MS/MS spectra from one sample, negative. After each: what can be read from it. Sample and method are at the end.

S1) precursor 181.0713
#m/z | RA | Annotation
41.0019 | 35 | C2HO-
43.0191 | 116 | C2H3O-
55.0214 | 49 | 
59.0134 | 999 | C2H3O2-
69.0334 | 21 | 
71.0146 | 436 | C3H3O2-
73.0322 | 95 | 
83.0161 | 28 | 
85.0292 | 39 | C4H5O2- (C2H8O4 lost)
89.0256 | 94 | C3H5O3- (C3H8O3 lost)
101.0225 | 145 | 
Identity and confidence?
Tentative: Mannitol (C6H14O6, [M-H]-), OCC(O)C(O)C(O)C(O)CO, or a close isomer. Compound class: Organic oxygen compounds > Organooxygen compounds. tR 4.8 min.

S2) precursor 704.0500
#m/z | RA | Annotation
114.0578 | 67 | 
141.0221 | 915 | 
196.0562 | 999 | 
202.0449 | 100 | 
212.0913 | 200 | 
223.0147 | 356 | 
278.0645 | 419 | 
284.0312 | 67 | 
284.0455 | 100 | 
294.0933 | 67 | 
305.0172 | 423 | 
360.0576 | 788 | 
376.0939 | 67 | 
387.0203 | 386 | 
442.0649 | 507 | 
458.0961 | 67 | C15H21FNO14-
479.9962 | 67 | 
524.0591 | 67 | 
Annotation?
Formula only (level 4): C18H22F3N3O23, [M-H]-. tR 5.1 min.

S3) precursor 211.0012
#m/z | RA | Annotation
78.9585 | 999 | O3P-
88.0405 | 224 | 
96.9697 | 122 | H2O4P-
138.9821 | 65 | 
211.0021 | 46 | C5H8O7P- precursor
What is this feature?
C5H8O7P-; most likely C5H9O7P as [M-H]-. No structure assigned. tR 5.5 min.

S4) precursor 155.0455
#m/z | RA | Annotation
40.0199 | 79 | C2H2N-
44.9988 | 79 | CHO2-
59.0144 | 999 | C2H3O2- (C4H4N2O lost)
66.0358 | 119 | C4H4N- (C2H3NO3 lost)
67.0318 | 79 | 
68.0237 | 40 | 
72.9889 | 79 | 
73.9996 | 40 | 
76.9709 | 79 | 
81.0434 | 548 | 
93.0446 | 437 | C5H5N2- (CH2O3 lost)
94.0503 | 40 | 
96.9614 | 40 | 
109.0421 | 317 | C5H5N2O- (CH2O2 lost)
Identity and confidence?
The ion is C6H7N2O3-. Class: Azoles. tR 5.6 min.

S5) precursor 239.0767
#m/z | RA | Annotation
41.0028 | 31 | 
43.0181 | 59 | C2H3O-
55.0202 | 38 | 
59.0143 | 999 | C2H3O2-
71.0145 | 477 | C3H3O2-
73.0309 | 44 | C3H5O2-
74.0249 | 38 | 
83.0146 | 31 | 
85.0303 | 67 | C4H5O2-
88.0418 | 31 | 
89.0241 | 364 | C3H5O3-
95.0106 | 23 | 
101.0252 | 156 | C4H5O3-
113.0202 | 23 | 
118.0508 | 31 | 
What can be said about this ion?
The ion is C8H15O8-. tR 5.7 min.
Structure candidates for C8H16O8 [M-H]-, most likely first: 2-(2,2-dihydroxyethoxy)-6-(hydroxymethyl)oxane-3,4,5-triol, OCC1OC(OCC(O)O)C(O)C(O)C1O: 0.11; glycero-galacto-Octulose, OCC(O)C1OC(O)(CO)C(O)C(O)C1O: 0.06; 2-(1,2-dihydroxyethoxy)-6-(hydroxymethyl)oxane-3,4,5-triol, OCC(O)OC1OC(CO)C(O)C(O)C1O: 0.05; 6-(1,2,3-trihydroxypropyl)oxane-2,3,4,5-tetrol, OCC(O)C(O)C1OC(O)C(O)C(O)C1O: 0.04; not listed: 0.74

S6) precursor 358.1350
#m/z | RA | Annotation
59.0154 | 451 | 
71.0133 | 241 | C3H3O2-
73.0321 | 45 | 
74.0261 | 154 | C2H4NO2-
85.0277 | 38 | 
89.0254 | 999 | C3H5O3-
101.0209 | 251 | 
113.0232 | 104 | C5H5O3-
118.0508 | 607 | C4H8NO3-
119.0361 | 160 | C4H7O4-
131.0350 | 102 | C5H7O4-
143.0348 | 21 | 
149.0456 | 305 | C5H9O5-
Best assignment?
The ion is C12H24NO11-. tR 5.7 min.

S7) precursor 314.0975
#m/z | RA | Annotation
55.0161 | 49 | 
67.0272 | 49 | 
74.0274 | 243 | 
78.9560 | 146 | 
82.0407 | 728 | C3H4N3-
87.0086 | 97 | C3H3O3-
89.0269 | 49 | 
99.0102 | 859 | C4H3O3-
109.0391 | 194 | 
110.9860 | 243 | 
118.0494 | 916 | 
131.0770 | 97 | 
137.0327 | 97 | 
138.0692 | 146 | 
155.0490 | 146 | 
164.0430 | 146 | 
173.0891 | 504 | 
182.0573 | 999 | C7H8N3O3-
What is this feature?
The ion is C12H16N3O7-. Class: Purine nucleosides. tR 5.7 min.

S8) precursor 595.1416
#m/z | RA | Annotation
118.0525 | 108 | 
134.0456 | 434 | C4H8NO4-
135.0447 | 12 | 
135.0545 | 17 | 
192.9854 | 17 | 
210.9980 | 17 | 
215.0587 | 12 | 
215.0711 | 17 | 
259.0927 | 356 | 
260.1002 | 12 | 
328.0477 | 147 | 
329.0486 | 12 | 
346.0548 | 52 | 
460.0502 | 11 | 
460.0864 | 121 | 
461.0966 | 12 | 
593.2659 | 12 | 
595.1395 | 999 | C20H24N10O10P- precursor
What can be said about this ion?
The ion is C20H24N10O10P-. Class: Purine nucleotides. tR 5.7 min.

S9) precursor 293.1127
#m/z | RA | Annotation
72.0150 | 49 | 
74.0237 | 74 | C2H4NO2-
75.0123 | 49 | 
84.0523 | 49 | 
86.0179 | 49 | 
91.0561 | 74 | C7H7-
99.0576 | 49 | C4H7N2O-
103.0506 | 49 | C3H7N2O2-
109.0420 | 169 | C5H5N2O-
112.0409 | 49 | C5H6NO2-
118.0554 | 49 | 
122.0490 | 123 | 
127.0495 | 466 | 
128.0334 | 728 | 
131.0801 | 49 | 
147.0419 | 358 | C4H7N2O4-
164.0699 | 999 | 
213.1013 | 74 | 
Annotation?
The ion is C14H17N2O5-. Class: Carboxylic acids and derivatives. tR 5.8 min.

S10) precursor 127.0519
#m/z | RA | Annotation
40.0199 | 999 | C2H2N- (C3H5NO2 lost)
44.9988 | 999 | CHO2- (C4H6N2 lost)
74.0225 | 999 | 
81.0497 | 999 | 
What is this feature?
The ion is C5H7N2O2-. Class: Carboxylic acids and derivatives. tR 5.8 min.

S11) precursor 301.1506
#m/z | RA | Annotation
41.9976 | 62 | CNO-
74.0225 | 309 | 
78.9609 | 62 | 
80.0497 | 124 | C5H6N-
87.0571 | 309 | C3H7N2O-
88.0392 | 999 | 
98.0658 | 124 | 
105.0198 | 62 | 
111.0540 | 62 | 
115.0911 | 309 | 
118.0509 | 703 | C4H8NO3-
124.0394 | 124 | C6H6NO2-
139.0434 | 62 | 
141.0588 | 62 | 
141.0688 | 124 | 
159.0744 | 185 | 
167.0822 | 124 | C8H11N2O2-
186.1256 | 539 | C8H16N3O2-
Which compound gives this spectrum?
C12H21N4O5-; most likely C12H22N4O5 as [M-H]-. No structure assigned. tR 5.8 min.
Structure candidates for C12H22N4O5 [M-H]-, most likely first: CC(N)C(=O)NC(C)C(=O)NC(C)C(=O)NC(C)C(=O)O: 0.39; not listed: 0.61

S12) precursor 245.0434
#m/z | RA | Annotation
78.9584 | 999 | O3P-
96.9683 | 65 | H2O4P-
100.0194 | 27 | 
152.9965 | 434 | C3H6O5P- (C3H8O3 lost)
171.0045 | 257 | 
Annotation?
The ion is C6H14O8P-. tR 5.8 min.

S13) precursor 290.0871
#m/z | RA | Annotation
41.9994 | 103 | CNO-
43.0200 | 82 | C2H3O-
55.0192 | 82 | C3H3O-
58.0298 | 149 | C2H4NO-
59.0176 | 82 | 
71.0181 | 103 | 
78.9585 | 200 | 
81.0371 | 160 | 
83.0121 | 140 | 
85.0278 | 62 | 
87.0086 | 999 | C3H3O3-
108.0437 | 82 | 
112.0410 | 186 | C5H6NO2-
126.0538 | 120 | 
128.0335 | 501 | 
152.9930 | 254 | 
154.0568 | 82 | 
171.0082 | 203 | 
Identity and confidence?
C11H16NO8-; most likely C11H17NO8 as [M-H]-. No structure assigned. tR 5.9 min.
Structure candidates for C11H17NO8 [M-H]-, most likely first: 5-N-Acetyl-2-deoxy-2,3-didehydro-neuraminic acid, CC(=O)NC1C(O)C=C(C(=O)O)OC1C(O)C(O)CO: 0.33; N-acetyl-2,7-anhydro-alpha-neuraminic acid, CC(=O)NC1C(O)CC2(C(=O)O)OC(C(O)CO)C1O2: 0.10; C=C(OC1C(O)C(CO)OC(O)C1NC(C)=O)C(=O)O: 0.08; CC(=O)NC1C=C(C(=O)O)OC(C(O)C(O)CO)C1O: 0.07; not listed: 0.42

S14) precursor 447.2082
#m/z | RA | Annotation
96.0076 | 22 | 
98.0255 | 22 | 
113.0337 | 142 | 
130.0863 | 999 | C6H12NO2-
166.0902 | 22 | 
179.0477 | 29 | 
183.1110 | 36 | 
196.0720 | 146 | C8H10N3O3-
210.0785 | 69 | C10H12NO4-
227.1063 | 174 | 
327.1626 | 247 | 
Which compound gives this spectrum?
C18H31N4O9-; most likely C18H32N4O9 as [M-H]-. No structure assigned. tR 5.9 min.
Structure candidates for C18H32N4O9 [M-H]-, most likely first: CC(=O)NC1C(NC(=O)CC(N)C(=O)NC(CC(C)C)C(=O)O)OC(CO)C(O)C1O (in silico): 0.09; CCC(C)C(NC(=O)C(N)CC(=O)NC1OC(CO)C(O)C(O)C1NC(C)=O)C(=O)O (in silico): 0.04; not listed: 0.87

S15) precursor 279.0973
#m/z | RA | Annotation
42.0012 | 128 | 
61.9870 | 32 | 
71.0252 | 999 | C2H3N2O-
72.0055 | 32 | 
74.0250 | 64 | C2H4NO2-
88.0406 | 517 | C3H6NO2-
91.0562 | 502 | C7H7-
96.0049 | 32 | 
96.9697 | 96 | 
99.0591 | 64 | 
103.0507 | 64 | C3H7N2O2-
115.0022 | 468 | C4H3O4-
132.0295 | 64 | C4H6NO4-
146.0606 | 366 | C9H8NO-
147.0455 | 167 | C9H7O2-
163.0888 | 366 | C9H11N2O-
164.0737 | 301 | 
235.1037 | 128 | 
Which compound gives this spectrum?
The ion is C13H15N2O5-. Class: Carboxylic acids and derivatives. tR 5.9 min.

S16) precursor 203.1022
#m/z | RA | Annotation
45.9949 | 21 | 
61.9892 | 999 | 
74.0250 | 144 | C2H4NO2-
75.0269 | 21 | 
101.9794 | 21 | 
118.0540 | 43 | 
131.0802 | 32 | 
Identity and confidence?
The ion is C8H15N2O4-. Class: Carboxylic acids and derivatives. tR 5.9 min.

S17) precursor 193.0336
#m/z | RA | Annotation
41.0037 | 134 | C2HO-
55.0193 | 67 | C3H3O-
59.0144 | 999 | C2H3O2-
71.0134 | 201 | C3H3O2-
72.9950 | 268 | 
73.0310 | 134 | 
74.0226 | 201 | 
83.0160 | 67 | 
85.0317 | 134 | 
89.0243 | 67 | C3H5O3-
103.0008 | 67 | 
113.0234 | 67 | C5H5O3- (CH4O4 lost)
Best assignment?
The ion is C6H9O7-. Class: Organooxygen compounds. tR 5.9 min.

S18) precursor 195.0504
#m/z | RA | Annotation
41.0073 | 21 | 
43.0209 | 32 | 
44.9969 | 43 | CHO2-
47.0144 | 53 | CH3O2-
55.0161 | 21 | 
55.0203 | 21 | C3H3O-
56.9961 | 53 | 
57.0364 | 133 | 
59.0133 | 518 | C2H3O2-
71.0145 | 89 | C3H3O2-
72.9925 | 43 | C2HO3-
73.0286 | 21 | 
75.0087 | 999 | C2H3O3-
85.0278 | 58 | 
87.0126 | 53 | 
89.0242 | 144 | C3H5O3-
99.0116 | 53 | 
129.0195 | 43 | C5H5O4- (CH6O3 lost)
What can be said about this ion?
Tentative: Gluconic acid (C6H12O7, [M-H]-), O=C(O)C(O)C(O)C(O)C(O)CO, or a close isomer. Belongs to Organooxygen compounds. tR 6.0 min.

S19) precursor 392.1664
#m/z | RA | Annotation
54.0346 | 42 | C3H4N-
59.0144 | 169 | C2H3O2-
72.0461 | 40 | 
88.0392 | 57 | C3H6NO2-
89.0282 | 43 | 
100.0405 | 270 | C4H6NO2-
101.0253 | 106 | C4H5O3-
119.0362 | 48 | C4H7O4-
127.0876 | 154 | C6H11N2O-
153.0713 | 28 | 
171.0762 | 999 | C7H11N2O3-
Best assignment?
C15H26N3O9-; most likely C15H27N3O9 as [M-H]-. No structure assigned. Class: Organooxygen compounds. tR 6.1 min.
Structure candidates for C15H27N3O9 [M-H]-, most likely first: CC(=O)NC1C(OC(C)C(N)C(=O)NC(C)C(=O)O)OC(CO)C(O)C1O (in silico): 0.09; CC(=O)NC1C(OC(C)C(NC(=O)C(C)N)C(=O)O)OC(CO)C(O)C1O (in silico): 0.05; not listed: 0.86

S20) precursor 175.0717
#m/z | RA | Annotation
41.9976 | 71 | CNO-
56.0517 | 71 | C3H6N-
58.0287 | 213 | C2H4NO-
58.0330 | 213 | 
59.0111 | 213 | 
68.9960 | 71 | 
74.0238 | 999 | C2H4NO2-
83.0262 | 450 | C3H3N2O- (C3H8O3 lost)
85.0433 | 213 | 
87.0571 | 786 | C3H7N2O- (C3H4O3 lost)
97.0416 | 71 | C4H5N2O- (C2H6O3 lost)
113.0293 | 284 | 
113.0666 | 142 | 
113.0771 | 213 | 
131.0432 | 142 | 
What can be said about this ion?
C6H11N2O4-; most likely C6H12N2O4 as [M-H]-. No structure assigned. Class: Carboxylic acids and derivatives. tR 6.1 min.

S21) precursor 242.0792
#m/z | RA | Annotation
78.9585 | 999 | O3P-
96.9697 | 21 | 
152.9983 | 51 | 
168.0408 | 113 | 
What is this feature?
The ion is C7H17NO6P-. Class: Organic phosphoric acids and derivatives. tR 6.2 min.

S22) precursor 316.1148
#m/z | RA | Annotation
59.0133 | 833 | C2H3O2-
78.9585 | 517 | O3P- metaphosphate
152.9948 | 278 | C3H6O5P- glycerophosphate minus water
168.0426 | 999 | C4H11NO4P-
171.0064 | 77 | C3H8O6P-
242.0770 | 904 | 
Best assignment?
[M+CH3COO]- of C8H20NO6P: Glycero-3-phosphocholine, C[N+](C)(C)CCOP(=O)([O-])OCC(O)CO. Class: Glycerophospholipids. tR 6.2 min.
Structure candidates for C8H20NO6P [M+CH3COO]-, most likely first: Glycero-3-phosphocholine, C[N+](C)(C)CCOP(=O)([O-])OCC(O)CO: 0.99; not listed: 0.01

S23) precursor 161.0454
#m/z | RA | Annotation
41.0055 | 149 | 
55.0567 | 24 | 
57.0343 | 999 | C3H5O-
59.0122 | 189 | 
99.0451 | 80 | C5H7O2- (CH2O3 lost)
101.0238 | 33 | 
What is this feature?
The ion is C6H9O5-. tR 6.2 min.

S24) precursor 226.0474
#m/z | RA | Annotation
62.9654 | 31 | 
78.9584 | 999 | O3P-
96.9682 | 218 | H2O4P-
152.0108 | 62 | C3H7NO4P- (C3H6O2 lost)
152.9930 | 31 | 
171.0118 | 31 | 
What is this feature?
C6H13NO6P-; most likely C6H14NO6P as [M-H]-. No structure assigned. Class: Glycerophospholipids. tR 6.3 min.

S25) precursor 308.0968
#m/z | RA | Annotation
59.0144 | 61 | C2H3O2-
87.0086 | 999 | C3H3O3-
98.0602 | 250 | C5H8NO-
154.0620 | 37 | 
170.0448 | 97 | C7H8NO4-
Which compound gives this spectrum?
Neutral formula C11H19NO9 ([M-H]-); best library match N-acetylneuraminate, SMILES CC(O)=NC1C(O)CC(O)(C(=O)O)OC1C(O)C(O)CO. The spectrum does not separate it from Aceneuramic acid (CC(=O)NC(C(O)CC(=O)C(=O)O)C(O)C(O)C(O)CO). Class: Organooxygen compounds. tR 6.3 min.

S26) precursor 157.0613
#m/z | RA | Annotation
59.0144 | 999 | C2H3O2- (C4H6N2O lost)
66.0324 | 38 | 
67.0295 | 38 | 
74.0286 | 38 | 
80.0334 | 38 | 
93.0446 | 152 | C5H5N2- (CH2O2 + H2O lost)
What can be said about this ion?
The ion is C6H9N2O3-. tR 6.3 min.
Structure candidates for C6H10N2O3 [M-H]-, most likely first: 5-hydroxyectoine, CC1=NC(C(=O)O)C(O)CN1: 0.26; 5-hydroxyiminopiperidine-2-carboxylic acid, O=C(O)C1CCC(=NO)CN1: 0.09; 2-(3-oxopiperazin-2-yl)acetic acid, O=C(O)CC1NCCNC1=O: 0.06; not listed: 0.59

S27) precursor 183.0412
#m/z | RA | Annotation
41.9958 | 56 | 
45.9920 | 56 | 
52.0200 | 112 | C3H2N-
54.0335 | 224 | C3H4N-
68.9936 | 56 | 
97.0181 | 56 | 
109.0186 | 56 | 
111.0570 | 734 | C5H7N2O- (C2O3 lost)
123.0102 | 56 | 
123.0539 | 56 | 
124.0222 | 56 | 
139.0500 | 999 | C6H7N2O2- (CO2 lost)
What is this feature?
The ion is C7H7N2O4-. tR 6.3 min.

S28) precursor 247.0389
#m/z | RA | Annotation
40.0199 | 32 | 
41.9994 | 345 | CNO-
56.0496 | 153 | C3H6N-
68.0503 | 81 | C4H6N-
74.0250 | 999 | C2H4NO2-
84.0446 | 21 | 
110.0524 | 49 | 
111.0556 | 33 | 
113.0740 | 33 | 
123.0554 | 60 | C6H7N2O-
125.0697 | 211 | 
139.0533 | 403 | 
151.0492 | 77 | 
157.0588 | 91 | 
169.0623 | 33 | 
183.0368 | 72 | 
Best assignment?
C8H11N2O5S-; most likely C8H12N2O5S as [M-H]-. No structure assigned. Class: Carboxylic acids and derivatives. tR 6.3 min.

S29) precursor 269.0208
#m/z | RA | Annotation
56.0496 | 89 | C3H6N-
68.0492 | 179 | 
74.0250 | 999 | C2H4NO2-
84.0446 | 179 | C4H6NO-
97.0762 | 89 | C5H9N2-
100.0067 | 751 | 
111.0570 | 223 | C5H7N2O-
113.0755 | 134 | 
124.0050 | 950 | 
125.0728 | 630 | C6H9N2O-
128.0366 | 567 | C5H6NO3-
139.0500 | 919 | 
150.0148 | 134 | 
151.0492 | 179 | C5H8N2NaO2-
151.0596 | 134 | 
157.0606 | 223 | 
179.0458 | 223 | C8H7N2O3- (H3NaO2S lost)
183.0444 | 179 | 
Identity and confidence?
C8H10N2NaO5S-; most likely C8H12N2O5S as [M+Na-2H]-. No structure assigned. Class: Carboxylic acids and derivatives. Another ion of the same compound would help confirm this. tR 6.3 min.

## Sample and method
Sample origin: Homo sapiens
MS platform: ABI Sciex 6600 TripleTOF
Preparation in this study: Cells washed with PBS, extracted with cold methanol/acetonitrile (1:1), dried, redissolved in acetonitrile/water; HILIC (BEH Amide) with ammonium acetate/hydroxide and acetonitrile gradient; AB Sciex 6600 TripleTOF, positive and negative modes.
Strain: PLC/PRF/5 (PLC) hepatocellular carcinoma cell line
Genotype: wild type
Material: Cultured cells
Sample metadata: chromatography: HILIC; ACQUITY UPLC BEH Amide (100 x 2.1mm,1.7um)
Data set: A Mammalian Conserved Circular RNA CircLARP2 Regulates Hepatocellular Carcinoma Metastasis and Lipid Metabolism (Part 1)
